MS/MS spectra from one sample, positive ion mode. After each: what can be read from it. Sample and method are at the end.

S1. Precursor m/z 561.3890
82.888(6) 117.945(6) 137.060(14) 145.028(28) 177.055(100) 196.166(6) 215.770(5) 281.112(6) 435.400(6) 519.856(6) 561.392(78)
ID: Unassigned. RT 451 s.

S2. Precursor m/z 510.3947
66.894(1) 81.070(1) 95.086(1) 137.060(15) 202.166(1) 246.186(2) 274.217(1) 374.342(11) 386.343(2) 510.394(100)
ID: Composition C33H52NO3+; not identified further. Class: Phenols. RT 443 s.
Peaks:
  m/z 81.070 C6H9+
  m/z 95.086 C7H11+
  m/z 246.186 C16H24NO+
  m/z 274.217 C18H28NO+
  m/z 374.342 C25H44NO+
  m/z 386.343 C26H44NO+
  m/z 510.394 C33H52NO3+ precursor

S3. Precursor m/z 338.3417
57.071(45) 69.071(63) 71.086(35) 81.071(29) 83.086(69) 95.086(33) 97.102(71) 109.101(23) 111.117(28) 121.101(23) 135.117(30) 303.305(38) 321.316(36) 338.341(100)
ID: Composition C22H44NO+; not identified further. Class: Fatty Acyls. May be an in-source fragment. RT 446 s.
Peaks:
  m/z 57.071 C4H9+
  m/z 69.071 C5H9+
  m/z 71.086 C5H11+
  m/z 81.071 C6H9+
  m/z 83.086 C6H11+
  m/z 95.086 C7H11+
  m/z 97.102 C7H13+
  m/z 109.101 C8H13+
  m/z 111.117 C8H15+
  m/z 121.101 C9H13+
  m/z 135.117 C10H15+
  m/z 303.305 C22H39+ (H2O + NH3 lost)
  m/z 321.316 C22H41O+ (NH3 lost)
  m/z 338.341 C22H44NO+ precursor

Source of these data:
Study organism: Homo sapiens
Acquired on: Q Exactive
Study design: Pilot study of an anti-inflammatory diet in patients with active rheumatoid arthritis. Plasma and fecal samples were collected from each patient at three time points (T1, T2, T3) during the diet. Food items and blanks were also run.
Extract: methanol-water (1:1)
Material: food: ginger
Method: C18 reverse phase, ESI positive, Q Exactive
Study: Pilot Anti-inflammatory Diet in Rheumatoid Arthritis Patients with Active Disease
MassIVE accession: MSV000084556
